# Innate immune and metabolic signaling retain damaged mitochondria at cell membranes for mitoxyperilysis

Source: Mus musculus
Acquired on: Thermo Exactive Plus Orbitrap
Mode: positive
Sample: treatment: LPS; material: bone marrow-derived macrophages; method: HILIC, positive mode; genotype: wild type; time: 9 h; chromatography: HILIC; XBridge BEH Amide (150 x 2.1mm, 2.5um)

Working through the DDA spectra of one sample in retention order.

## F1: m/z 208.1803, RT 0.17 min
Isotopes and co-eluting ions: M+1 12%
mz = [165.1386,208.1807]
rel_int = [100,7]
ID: The ion is C12H22N3+. Confidence 0.92.
Peak formulas, by exact mass: 208.1807 = C12H22N3+ precursor | 165.1386 = C10H17N2+ loss of C2H5N

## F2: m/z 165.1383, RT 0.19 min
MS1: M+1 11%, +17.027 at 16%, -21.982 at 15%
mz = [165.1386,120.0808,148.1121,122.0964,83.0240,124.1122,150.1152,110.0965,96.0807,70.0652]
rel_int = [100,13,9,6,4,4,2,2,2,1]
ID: The ion is C10H17N2+. Confidence 0.99.
Peak formulas, by exact mass: 165.1386 = C10H17N2+ precursor | 148.1121 = C10H14N+ loss of NH3 | 124.1122 = C8H14N+ loss of C2H3N | 122.0964 = C8H12N+ loss of C2H5N | 120.0808 = C8H10N+ loss of C2H7N | 110.0965 = C7H12N+ loss of C3H5N | 96.0807 = C6H10N+ loss of C4H7N | 70.0652 = C4H8N+ loss of C6H9N

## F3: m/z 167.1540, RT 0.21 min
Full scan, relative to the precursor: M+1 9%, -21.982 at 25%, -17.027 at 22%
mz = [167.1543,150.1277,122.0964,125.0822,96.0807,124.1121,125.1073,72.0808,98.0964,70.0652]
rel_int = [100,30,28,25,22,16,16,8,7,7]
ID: The ion is C10H19N2+. Confidence 0.99.
Peak formulas, by exact mass: 167.1543 = C10H19N2+ precursor | 150.1277 = C10H16N+ loss of NH3 | 125.1073 = C7H13N2+ loss of C3H6 | 124.1121 = C8H14N+ loss of C2H5N | 122.0964 = C8H12N+ loss of C2H7N | 98.0964 = C6H12N+ loss of C4H7N | 96.0807 = C6H10N+ loss of C4H9N | 72.0808 = C4H10N+ loss of C6H9N | 70.0652 = C4H8N+ loss of C6H11N

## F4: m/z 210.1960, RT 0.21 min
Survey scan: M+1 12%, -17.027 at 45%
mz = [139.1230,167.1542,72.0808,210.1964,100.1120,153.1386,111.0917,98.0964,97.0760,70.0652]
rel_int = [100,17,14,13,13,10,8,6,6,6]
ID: The ion is C12H24N3+. Confidence 0.98.
Peak formulas, by exact mass: 210.1964 = C12H24N3+ precursor | 167.1542 = C10H19N2+ loss of C2H5N | 153.1386 = C9H17N2+ loss of C3H7N | 139.1230 = C8H15N2+ loss of C4H9N | 111.0917 = C6H11N2+ loss of C6H13N | 100.1120 = C6H14N+ | 98.0964 = C6H12N+ | 97.0760 = C5H9N2+ | 72.0808 = C4H10N+ | 70.0652 = C4H8N+

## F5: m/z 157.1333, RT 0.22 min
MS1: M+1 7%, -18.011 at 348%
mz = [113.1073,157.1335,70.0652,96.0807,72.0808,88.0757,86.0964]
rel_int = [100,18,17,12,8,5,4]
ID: C8H17N2O+; most likely C8H16N2O as [M+H]+. No structure assigned. Confidence 0.87.
Peak formulas, by exact mass: 157.1335 = C8H17N2O+ precursor | 113.1073 = C6H13N2+ loss of C2H4O | 96.0807 = C6H10N+ loss of C2H7NO | 88.0757 = C4H10NO+ loss of C4H7N | 72.0808 = C4H10N+ loss of C4H7NO | 70.0652 = C4H8N+ loss of C4H9NO

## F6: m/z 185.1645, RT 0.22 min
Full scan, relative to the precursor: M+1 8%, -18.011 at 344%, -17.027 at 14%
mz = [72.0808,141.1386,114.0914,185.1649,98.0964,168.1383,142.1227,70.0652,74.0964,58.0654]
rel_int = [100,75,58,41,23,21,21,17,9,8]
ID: The ion is C10H21N2O+. Confidence 0.95.
Peak formulas, by exact mass: 185.1649 = C10H21N2O+ precursor | 168.1383 = C10H18NO+ loss of NH3 | 142.1227 = C8H16NO+ loss of C2H5N | 141.1386 = C8H17N2+ loss of C2H4O | 114.0914 = C6H12NO+ loss of C4H9N | 98.0964 = C6H12N+ loss of C4H9NO | 74.0964 = C4H12N+ | 72.0808 = C4H10N+ | 70.0652 = C4H8N+ | 58.0654 = C3H8N+

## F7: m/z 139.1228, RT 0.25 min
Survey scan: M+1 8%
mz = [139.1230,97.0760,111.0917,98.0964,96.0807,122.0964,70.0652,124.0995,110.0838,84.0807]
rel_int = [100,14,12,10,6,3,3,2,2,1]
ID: The ion is C8H15N2+. Confidence 0.98.
Peak formulas, by exact mass: 139.1230 = C8H15N2+ precursor | 122.0964 = C8H12N+ loss of NH3 | 111.0917 = C6H11N2+ loss of C2H4 | 98.0964 = C6H12N+ loss of C2H3N | 97.0760 = C5H9N2+ loss of C3H6 | 96.0807 = C6H10N+ loss of C2H5N | 84.0807 = C5H10N+ loss of C3H5N | 70.0652 = C4H8N+ loss of C4H7N

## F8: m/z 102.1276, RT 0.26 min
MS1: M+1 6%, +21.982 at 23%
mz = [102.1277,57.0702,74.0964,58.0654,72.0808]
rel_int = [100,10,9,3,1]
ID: C6H16N+; most likely C6H15N as [M+H]+. No structure assigned. Class: Organonitrogen compounds. Confidence 0.92.
Possible structures for C6H15N [M+H]+ (probability): Triethylamine, CCN(CC)CC: 0.46 | N,N-dimethylbutylamine, CCCCN(C)C: 0.10 | not listed: 0.44
Peak formulas, by exact mass: 102.1277 = C6H16N+ precursor | 74.0964 = C4H12N+ loss of C2H4 | 72.0808 = C4H10N+ loss of C2H6 | 58.0654 = C3H8N+ loss of C3H8 | 57.0702 = C4H9+ loss of C2H7N

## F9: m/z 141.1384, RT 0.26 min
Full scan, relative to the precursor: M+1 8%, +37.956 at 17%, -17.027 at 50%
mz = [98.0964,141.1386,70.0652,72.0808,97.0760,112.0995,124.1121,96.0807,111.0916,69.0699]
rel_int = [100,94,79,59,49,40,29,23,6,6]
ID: The ion is C8H17N2+. Confidence 1.00.
Peak formulas, by exact mass: 141.1386 = C8H17N2+ precursor | 124.1121 = C8H14N+ loss of NH3 | 111.0916 = C6H11N2+ loss of C2H6 | 98.0964 = C6H12N+ loss of C2H5N | 97.0760 = C5H9N2+ loss of C3H8 | 96.0807 = C6H10N+ loss of C2H7N | 72.0808 = C4H10N+ loss of C4H7N | 70.0652 = C4H8N+ loss of C4H9N | 69.0699 = C5H9+ loss of C3H8N2

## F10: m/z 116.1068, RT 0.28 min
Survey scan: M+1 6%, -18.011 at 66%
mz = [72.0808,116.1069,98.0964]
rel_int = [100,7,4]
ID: The ion is C6H14NO+. Confidence 1.00.
Peak formulas, by exact mass: 116.1069 = C6H14NO+ precursor | 72.0808 = C4H10N+ loss of C2H4O

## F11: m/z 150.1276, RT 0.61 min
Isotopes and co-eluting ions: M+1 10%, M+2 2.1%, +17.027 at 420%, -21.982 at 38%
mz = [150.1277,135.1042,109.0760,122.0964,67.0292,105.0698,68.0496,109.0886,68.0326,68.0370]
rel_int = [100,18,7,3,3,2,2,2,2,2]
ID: The ion is C10H16N+. Confidence 0.96.
Peak formulas, by exact mass: 150.1277 = C10H16N+ precursor | 135.1042 = C9H13N+• | 122.0964 = C8H12N+ loss of C2H4 | 105.0698 = C8H9+ loss of C2H7N | 68.0496 = C4H6N+ loss of C6H10

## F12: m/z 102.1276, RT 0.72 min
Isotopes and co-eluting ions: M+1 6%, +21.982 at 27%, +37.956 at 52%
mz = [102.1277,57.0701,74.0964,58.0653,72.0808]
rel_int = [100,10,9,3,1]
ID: C6H16N+; most likely C6H15N as [M+H]+. No structure assigned. Class: Organonitrogen compounds. Confidence 0.92.
Possible structures for C6H15N [M+H]+ (probability): Triethylamine, CCN(CC)CC: 0.46 | N,N-dimethylbutylamine, CCCCN(C)C: 0.10 | not listed: 0.44
Peak formulas, by exact mass: 102.1277 = C6H16N+ precursor | 74.0964 = C4H12N+ loss of C2H4 | 72.0808 = C4H10N+ loss of C2H6 | 58.0653 = C3H8N+ loss of C3H8 | 57.0701 = C4H9+ loss of C2H7N

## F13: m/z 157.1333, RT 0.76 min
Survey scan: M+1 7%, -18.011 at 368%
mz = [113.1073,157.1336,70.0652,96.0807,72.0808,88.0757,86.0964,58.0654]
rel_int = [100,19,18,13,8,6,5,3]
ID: C8H17N2O+; most likely C8H16N2O as [M+H]+. No structure assigned. Confidence 0.87.
Peak formulas, by exact mass: 157.1336 = C8H17N2O+ precursor | 113.1073 = C6H13N2+ loss of C2H4O | 96.0807 = C6H10N+ loss of C2H7NO | 88.0757 = C4H10NO+ loss of C4H7N | 86.0964 = C5H12N+ loss of C3H5NO | 72.0808 = C4H10N+ loss of C4H7NO | 70.0652 = C4H8N+ loss of C4H9NO

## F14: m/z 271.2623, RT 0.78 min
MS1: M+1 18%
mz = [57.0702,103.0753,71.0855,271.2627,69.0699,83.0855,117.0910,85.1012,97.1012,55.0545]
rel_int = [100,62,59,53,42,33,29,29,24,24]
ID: C17H35O2+; most likely C17H34O2 as [M+H]+. No structure assigned. Confidence 0.99.
Possible structures for C17H34O2 [M+H]+ (probability): Methyl hexadecanoate, CCCCCCCCCCCCCCCC(=O)OC: 0.19 | not listed: 0.81
Peak formulas, by exact mass: 271.2627 = C17H35O2+ precursor | 117.0910 = C6H13O2+ | 103.0753 = C5H11O2+ | 97.1012 = C7H13+ | 85.1012 = C6H13+ | 83.0855 = C6H11+ | 71.0855 = C5H11+ | 69.0699 = C5H9+ | 57.0702 = C4H9+ | 55.0545 = C4H7+

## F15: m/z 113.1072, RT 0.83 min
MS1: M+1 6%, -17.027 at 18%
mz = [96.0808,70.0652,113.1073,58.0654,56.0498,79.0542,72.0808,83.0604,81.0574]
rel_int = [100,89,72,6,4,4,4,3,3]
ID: C6H13N2+; most likely C6H12N2 as [M+H]+. No structure assigned. Confidence 0.96.
Peak formulas, by exact mass: 113.1073 = C6H13N2+ precursor | 96.0808 = C6H10N+ loss of NH3 | 70.0652 = C4H8N+ loss of C2H5N | 58.0654 = C3H8N+ loss of C3H5N | 56.0498 = C3H6N+ loss of C3H7N

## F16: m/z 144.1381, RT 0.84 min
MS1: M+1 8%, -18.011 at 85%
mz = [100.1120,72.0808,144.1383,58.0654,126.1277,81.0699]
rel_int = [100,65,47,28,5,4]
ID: C8H18NO+; most likely C8H17NO as [M+H]+. No structure assigned. Confidence 0.93.
Possible structures for C8H17NO [M+H]+ (probability): 3-(diethylamino)butan-2-one, CCN(CC)C(C)C(C)=O: 0.17 | 2-ethenoxy-N,N-diethylethanamine, C=COCCN(CC)CC: 0.03 | not listed: 0.80
Peak formulas, by exact mass: 144.1383 = C8H18NO+ precursor | 126.1277 = C8H16N+ loss of H2O | 100.1120 = C6H14N+ loss of C2H4O | 72.0808 = C4H10N+ loss of C4H8O | 58.0654 = C3H8N+ loss of C5H10O

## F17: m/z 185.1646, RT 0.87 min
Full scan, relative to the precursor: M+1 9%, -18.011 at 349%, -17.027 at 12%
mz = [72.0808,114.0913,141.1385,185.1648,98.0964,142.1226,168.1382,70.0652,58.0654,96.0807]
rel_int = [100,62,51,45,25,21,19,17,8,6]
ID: The ion is C10H21N2O+. Confidence 0.95.
Peak formulas, by exact mass: 185.1648 = C10H21N2O+ precursor | 168.1382 = C10H18NO+ loss of NH3 | 142.1226 = C8H16NO+ loss of C2H5N | 141.1385 = C8H17N2+ loss of C2H4O | 114.0913 = C6H12NO+ loss of C4H9N | 98.0964 = C6H12N+ loss of C4H9NO | 96.0807 = C6H10N+ loss of C4H11NO | 72.0808 = C4H10N+ | 70.0652 = C4H8N+ | 58.0654 = C3H8N+

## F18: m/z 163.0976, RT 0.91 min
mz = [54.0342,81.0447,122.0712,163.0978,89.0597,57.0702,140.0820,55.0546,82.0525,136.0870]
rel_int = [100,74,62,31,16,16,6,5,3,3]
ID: The ion is C8H11N4+. Confidence 1.00.
Peak formulas, by exact mass: 163.0978 = C8H11N4+ precursor | 122.0712 = C6H8N3+ loss of C2H3N | 81.0447 = C4H5N2+ loss of C4H6N2 | 57.0702 = C4H9+ | 55.0546 = C4H7+ | 54.0342 = C3H4N+

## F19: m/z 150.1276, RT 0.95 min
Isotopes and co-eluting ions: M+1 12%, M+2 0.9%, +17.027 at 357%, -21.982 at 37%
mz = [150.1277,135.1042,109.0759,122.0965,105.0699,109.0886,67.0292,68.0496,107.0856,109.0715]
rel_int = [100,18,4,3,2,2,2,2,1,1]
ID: The ion is C10H16N+. Confidence 0.96.
Peak formulas, by exact mass: 150.1277 = C10H16N+ precursor | 135.1042 = C9H13N+• | 122.0965 = C8H12N+ loss of C2H4 | 107.0856 = C8H11+ loss of C2H5N | 105.0699 = C8H9+ loss of C2H7N | 68.0496 = C4H6N+ loss of C6H10

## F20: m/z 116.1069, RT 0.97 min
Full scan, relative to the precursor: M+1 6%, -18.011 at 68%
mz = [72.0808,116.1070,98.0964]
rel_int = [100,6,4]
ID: The ion is C6H14NO+. Confidence 1.00.
Peak formulas, by exact mass: 116.1070 = C6H14NO+ precursor | 72.0808 = C4H10N+ loss of C2H4O

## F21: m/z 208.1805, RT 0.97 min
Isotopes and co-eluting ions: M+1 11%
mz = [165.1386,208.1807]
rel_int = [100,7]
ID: The ion is C12H22N3+. Confidence 0.92.
Peak formulas, by exact mass: 208.1807 = C12H22N3+ precursor | 165.1386 = C10H17N2+ loss of C2H5N

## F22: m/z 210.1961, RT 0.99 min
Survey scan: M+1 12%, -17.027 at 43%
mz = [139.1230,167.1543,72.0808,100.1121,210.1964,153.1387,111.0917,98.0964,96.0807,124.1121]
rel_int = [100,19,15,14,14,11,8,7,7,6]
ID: The ion is C12H24N3+. Confidence 0.98.
Peak formulas, by exact mass: 210.1964 = C12H24N3+ precursor | 167.1543 = C10H19N2+ loss of C2H5N | 153.1387 = C9H17N2+ loss of C3H7N | 139.1230 = C8H15N2+ loss of C4H9N | 124.1121 = C8H14N+ loss of C4H10N2 | 111.0917 = C6H11N2+ loss of C6H13N | 100.1121 = C6H14N+ | 98.0964 = C6H12N+ | 96.0807 = C6H10N+ | 72.0808 = C4H10N+

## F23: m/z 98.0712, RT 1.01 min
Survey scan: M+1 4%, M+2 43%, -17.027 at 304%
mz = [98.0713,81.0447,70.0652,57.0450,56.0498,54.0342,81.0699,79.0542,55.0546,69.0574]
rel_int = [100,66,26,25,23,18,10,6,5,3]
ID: The ion is C4H8N3+. Confidence 1.00.
Peak formulas, by exact mass: 98.0713 = C4H8N3+ precursor | 81.0447 = C4H5N2+ loss of NH3 | 57.0450 = C2H5N2+ loss of C2H3N | 56.0498 = C3H6N+ loss of CH2N2 | 54.0342 = C3H4N+ loss of CH4N2

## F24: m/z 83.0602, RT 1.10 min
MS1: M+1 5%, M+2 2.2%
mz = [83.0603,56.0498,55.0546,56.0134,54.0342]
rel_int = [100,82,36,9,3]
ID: C4H7N2+; most likely C4H6N2 as [M+H]+. No structure assigned. Confidence 0.93.
Possible structures for C4H6N2 [M+H]+ (probability): Fomepizole, Cc1cn[nH]c1: 0.19 | 4-methylimidazole, Cc1cnc[nH]1: 0.05 | N-methylpyrazole, Cn1cccn1: 0.04 | 5-methyl-1H-pyrazole, Cc1ccn[nH]1: 0.03 | 1-Methylimidazole, Cn1ccnc1: 0.03 | not listed: 0.66
Peak formulas, by exact mass: 83.0603 = C4H7N2+ precursor | 56.0498 = C3H6N+ loss of HCN

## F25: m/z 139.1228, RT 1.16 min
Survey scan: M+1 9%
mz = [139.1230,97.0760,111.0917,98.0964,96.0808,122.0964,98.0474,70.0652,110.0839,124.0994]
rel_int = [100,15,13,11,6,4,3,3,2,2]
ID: The ion is C8H15N2+. Confidence 0.98.
Peak formulas, by exact mass: 139.1230 = C8H15N2+ precursor | 122.0964 = C8H12N+ loss of NH3 | 111.0917 = C6H11N2+ loss of C2H4 | 98.0964 = C6H12N+ loss of C2H3N | 97.0760 = C5H9N2+ loss of C3H6 | 96.0808 = C6H10N+ loss of C2H5N | 70.0652 = C4H8N+ loss of C4H7N

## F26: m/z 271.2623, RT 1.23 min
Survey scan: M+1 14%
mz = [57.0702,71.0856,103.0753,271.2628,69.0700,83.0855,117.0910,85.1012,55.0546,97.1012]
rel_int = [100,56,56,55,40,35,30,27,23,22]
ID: C17H35O2+; most likely C17H34O2 as [M+H]+. No structure assigned. Class: Fatty Acyls. Confidence 0.99.
Possible structures for C17H34O2 [M+H]+ (probability): Methyl hexadecanoate, CCCCCCCCCCCCCCCC(=O)OC: 0.19 | not listed: 0.81
Peak formulas, by exact mass: 271.2628 = C17H35O2+ precursor | 117.0910 = C6H13O2+ | 103.0753 = C5H11O2+ | 97.1012 = C7H13+ | 85.1012 = C6H13+ | 83.0855 = C6H11+ | 71.0856 = C5H11+ | 69.0700 = C5H9+ | 57.0702 = C4H9+ | 55.0546 = C4H7+

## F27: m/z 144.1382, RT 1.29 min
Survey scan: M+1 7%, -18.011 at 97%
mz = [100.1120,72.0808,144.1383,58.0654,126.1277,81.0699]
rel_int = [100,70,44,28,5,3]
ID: C8H18NO+; most likely C8H17NO as [M+H]+. No structure assigned. Confidence 0.93.
Possible structures for C8H17NO [M+H]+ (probability): 3-(diethylamino)butan-2-one, CCN(CC)C(C)C(C)=O: 0.17 | 2-ethenoxy-N,N-diethylethanamine, C=COCCN(CC)CC: 0.03 | not listed: 0.80
Peak formulas, by exact mass: 144.1383 = C8H18NO+ precursor | 126.1277 = C8H16N+ loss of H2O | 100.1120 = C6H14N+ loss of C2H4O | 72.0808 = C4H10N+ loss of C4H8O | 58.0654 = C3H8N+ loss of C5H10O

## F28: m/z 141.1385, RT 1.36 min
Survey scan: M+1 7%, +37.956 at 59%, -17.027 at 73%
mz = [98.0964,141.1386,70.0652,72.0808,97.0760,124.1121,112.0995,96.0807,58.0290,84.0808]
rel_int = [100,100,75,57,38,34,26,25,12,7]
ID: The ion is C8H17N2+. Confidence 1.00.
Peak formulas, by exact mass: 141.1386 = C8H17N2+ precursor | 124.1121 = C8H14N+ loss of NH3 | 98.0964 = C6H12N+ loss of C2H5N | 97.0760 = C5H9N2+ loss of C3H8 | 96.0807 = C6H10N+ loss of C2H7N | 84.0808 = C5H10N+ loss of C3H7N | 72.0808 = C4H10N+ loss of C4H7N | 70.0652 = C4H8N+ loss of C4H9N

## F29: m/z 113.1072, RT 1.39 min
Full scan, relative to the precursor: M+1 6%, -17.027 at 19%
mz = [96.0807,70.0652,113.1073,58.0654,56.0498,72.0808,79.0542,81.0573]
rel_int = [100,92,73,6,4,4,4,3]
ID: The ion is C6H13N2+. Confidence 1.00.
Peak formulas, by exact mass: 113.1073 = C6H13N2+ precursor | 96.0807 = C6H10N+ loss of NH3 | 70.0652 = C4H8N+ loss of C2H5N | 58.0654 = C3H8N+ loss of C3H5N | 56.0498 = C3H6N+ loss of C3H7N

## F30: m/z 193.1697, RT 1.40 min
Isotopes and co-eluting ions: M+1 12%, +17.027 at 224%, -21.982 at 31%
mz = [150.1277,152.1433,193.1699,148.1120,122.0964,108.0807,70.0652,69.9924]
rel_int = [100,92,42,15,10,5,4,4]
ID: Best ion formula, uncertain: C12H21N2+. Confidence 0.86.
Peak formulas, by exact mass: 193.1699 = C12H21N2+ precursor | 152.1433 = C10H18N+ loss of C2H3N | 150.1277 = C10H16N+ loss of C2H5N | 148.1120 = C10H14N+ loss of C2H7N | 122.0964 = C8H12N+ loss of C4H9N | 108.0807 = C7H10N+ loss of C5H11N

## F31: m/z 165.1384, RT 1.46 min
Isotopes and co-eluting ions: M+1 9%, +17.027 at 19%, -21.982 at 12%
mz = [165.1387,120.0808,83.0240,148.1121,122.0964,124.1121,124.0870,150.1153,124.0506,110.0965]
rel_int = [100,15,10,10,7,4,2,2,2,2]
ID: The ion is C10H17N2+. Confidence 0.97.
Peak formulas, by exact mass: 165.1387 = C10H17N2+ precursor | 148.1121 = C10H14N+ loss of NH3 | 124.1121 = C8H14N+ loss of C2H3N | 122.0964 = C8H12N+ loss of C2H5N | 120.0808 = C8H10N+ loss of C2H7N | 110.0965 = C7H12N+ loss of C3H5N

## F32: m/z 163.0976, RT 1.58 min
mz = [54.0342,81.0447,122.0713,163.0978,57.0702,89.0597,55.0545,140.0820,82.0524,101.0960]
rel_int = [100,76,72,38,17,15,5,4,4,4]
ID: The ion is C8H11N4+. Confidence 1.00.
Peak formulas, by exact mass: 163.0978 = C8H11N4+ precursor | 122.0713 = C6H8N3+ loss of C2H3N | 81.0447 = C4H5N2+ loss of C4H6N2 | 57.0702 = C4H9+ | 55.0545 = C4H7+ | 54.0342 = C3H4N+

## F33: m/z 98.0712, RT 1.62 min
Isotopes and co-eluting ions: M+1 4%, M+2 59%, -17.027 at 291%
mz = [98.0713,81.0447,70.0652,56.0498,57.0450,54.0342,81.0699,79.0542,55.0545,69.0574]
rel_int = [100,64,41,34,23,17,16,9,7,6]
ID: Best ion formula, uncertain: C4H8N3+. Confidence 0.54.
Peak formulas, by exact mass: 98.0713 = C4H8N3+ precursor | 81.0447 = C4H5N2+ loss of NH3 | 57.0450 = C2H5N2+ loss of C2H3N | 56.0498 = C3H6N+ loss of CH2N2 | 54.0342 = C3H4N+ loss of CH4N2

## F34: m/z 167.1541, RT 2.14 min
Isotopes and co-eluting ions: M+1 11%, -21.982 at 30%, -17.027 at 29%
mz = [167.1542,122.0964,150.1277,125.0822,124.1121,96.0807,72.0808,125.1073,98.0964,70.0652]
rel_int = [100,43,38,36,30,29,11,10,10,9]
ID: The ion is C10H19N2+. Class: Organonitrogen compounds. Confidence 0.99.
Peak formulas, by exact mass: 167.1542 = C10H19N2+ precursor | 150.1277 = C10H16N+ loss of NH3 | 125.1073 = C7H13N2+ loss of C3H6 | 124.1121 = C8H14N+ loss of C2H5N | 122.0964 = C8H12N+ loss of C2H7N | 98.0964 = C6H12N+ loss of C4H7N | 96.0807 = C6H10N+ loss of C4H9N | 72.0808 = C4H10N+ loss of C6H9N | 70.0652 = C4H8N+ loss of C6H11N

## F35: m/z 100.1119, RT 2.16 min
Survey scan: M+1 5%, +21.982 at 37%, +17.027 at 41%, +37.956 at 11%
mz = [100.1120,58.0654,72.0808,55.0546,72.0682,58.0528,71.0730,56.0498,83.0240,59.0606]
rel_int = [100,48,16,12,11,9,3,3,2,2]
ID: C6H14N+; most likely C6H13N as [M+H]+. No structure assigned. Confidence 0.93.
Peak formulas, by exact mass: 100.1120 = C6H14N+ precursor | 72.0808 = C4H10N+ loss of C2H4 | 58.0654 = C3H8N+ loss of C3H6 | 56.0498 = C3H6N+ loss of C3H8 | 55.0546 = C4H7+ loss of C2H7N

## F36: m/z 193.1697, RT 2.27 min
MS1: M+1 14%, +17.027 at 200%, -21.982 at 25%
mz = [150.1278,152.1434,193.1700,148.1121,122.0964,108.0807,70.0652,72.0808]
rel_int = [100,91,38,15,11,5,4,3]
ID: Best ion formula, uncertain: C12H21N2+. Confidence 0.86.
Peak formulas, by exact mass: 193.1700 = C12H21N2+ precursor | 152.1434 = C10H18N+ loss of C2H3N | 150.1278 = C10H16N+ loss of C2H5N | 148.1121 = C10H14N+ loss of C2H7N | 122.0964 = C8H12N+ loss of C4H9N | 108.0807 = C7H10N+ loss of C5H11N | 70.0652 = C4H8N+

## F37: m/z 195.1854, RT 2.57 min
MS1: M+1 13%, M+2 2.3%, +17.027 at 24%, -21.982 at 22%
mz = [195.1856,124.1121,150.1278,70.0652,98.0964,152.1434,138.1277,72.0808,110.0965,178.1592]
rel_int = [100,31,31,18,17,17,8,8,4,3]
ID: The ion is C12H23N2+. Confidence 0.98.
Peak formulas, by exact mass: 195.1856 = C12H23N2+ precursor | 178.1592 = C12H20N+ loss of NH3 | 152.1434 = C10H18N+ loss of C2H5N | 150.1278 = C10H16N+ loss of C2H7N | 138.1277 = C9H16N+ loss of C3H7N | 124.1121 = C8H14N+ loss of C4H9N | 110.0965 = C7H12N+ loss of C5H11N | 98.0964 = C6H12N+ loss of C6H11N | 72.0808 = C4H10N+ | 70.0652 = C4H8N+

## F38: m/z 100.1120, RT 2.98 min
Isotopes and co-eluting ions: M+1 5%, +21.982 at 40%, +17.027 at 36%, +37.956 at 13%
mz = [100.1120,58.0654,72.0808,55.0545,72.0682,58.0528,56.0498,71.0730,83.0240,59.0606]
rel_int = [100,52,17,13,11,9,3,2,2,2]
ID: C6H14N+; most likely C6H13N as [M+H]+. No structure assigned. Confidence 0.93.
Peak formulas, by exact mass: 100.1120 = C6H14N+ precursor | 72.0808 = C4H10N+ loss of C2H4 | 58.0654 = C3H8N+ loss of C3H6 | 56.0498 = C3H6N+ loss of C3H8 | 55.0545 = C4H7+ loss of C2H7N
